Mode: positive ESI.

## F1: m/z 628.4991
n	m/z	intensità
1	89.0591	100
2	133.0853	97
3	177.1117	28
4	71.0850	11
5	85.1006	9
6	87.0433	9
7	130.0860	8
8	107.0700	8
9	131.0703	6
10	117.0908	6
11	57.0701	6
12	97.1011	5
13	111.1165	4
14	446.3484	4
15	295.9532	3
Peaks explained: 177.1117 C8H17O4+, 133.0853 C6H13O3+, 89.0591 C4H9O2+, 87.0433 C4H7O2+, 85.1006 C6H13+, 71.0850 C5H11+. Composition C32H70NO10+; not identified further. Likely class: Organooxygen compounds. Estimated probability 0.99. Retention time: 640 s.

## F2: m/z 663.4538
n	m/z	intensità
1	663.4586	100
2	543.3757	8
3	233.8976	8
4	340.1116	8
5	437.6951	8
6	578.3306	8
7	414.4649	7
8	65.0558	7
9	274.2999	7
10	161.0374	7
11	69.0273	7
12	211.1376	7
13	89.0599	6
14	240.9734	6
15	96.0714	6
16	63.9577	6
Unassigned. Retention time: 663 s.

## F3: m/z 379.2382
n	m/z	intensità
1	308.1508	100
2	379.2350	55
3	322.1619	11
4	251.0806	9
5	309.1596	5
Ion C24H31N2O2+, likely [M+H]+ of C24H30N2O2; structure open. Likely class: Anthracenes. Estimated probability 0.99. Retention time: 671 s.
Ranked candidates for C24H30N2O2 [M+H]+: 0.48 1,4-bis(pentylamino)anthracene-9,10-dione, CCCCCNc1ccc(NCCCCC)c2c1C(=O)c1ccccc1C2=O; 0.05 1,4-bis(3-methylbutylamino)anthracene-9,10-dione, CC(C)CCNc1ccc(NCCC(C)C)c2c1C(=O)c1ccccc1C2=O; 0.04 1,4-bis(2-methylbutylamino)anthracene-9,10-dione, CCC(C)CNc1ccc(NCC(C)CC)c2c1C(=O)c1ccccc1C2=O; 0.03 1,5-bis(pentylamino)anthracene-9,10-dione, CCCCCNc1cccc2c1C(=O)c1cccc(NCCCCC)c1C2=O; 0.40 not listed

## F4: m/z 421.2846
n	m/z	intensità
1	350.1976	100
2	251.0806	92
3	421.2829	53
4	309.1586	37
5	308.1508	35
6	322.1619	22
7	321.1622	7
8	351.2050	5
Ion C27H37N2O2+, likely [M+H]+ of C27H36N2O2; structure open. Likely class: Anthracenes. Estimated probability 1.00. Retention time: 708 s.
Ranked candidates for C27H36N2O2 [M+H]+: 0.14 CCCCCCCCNc1ccc(NCCCCC)c2c1C(=O)c1ccccc1C2=O (in silico); 0.06 1-(2-ethylhexylamino)-4-(pentylamino)anthracene-9,10-dione, CCCCCNc1ccc(NCC(CC)CCCC)c2c1C(=O)c1ccccc1C2=O; 0.04 CCCCC(CC)CNc1ccc(NCCC(C)C)c2c1C(=O)c1ccccc1C2=O; 0.76 not listed

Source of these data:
Source given for the study: environmental samples
Acquired on: LTQ Orbitrap Elite
Preparation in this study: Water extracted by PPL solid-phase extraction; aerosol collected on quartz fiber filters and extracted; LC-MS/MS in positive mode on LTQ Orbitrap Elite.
Setting: surf zone
Latitude and longitude as deposited: 32.63 N, 117.14 W
Material: seawater or river water
Extract: PPL solid-phase extraction
Method: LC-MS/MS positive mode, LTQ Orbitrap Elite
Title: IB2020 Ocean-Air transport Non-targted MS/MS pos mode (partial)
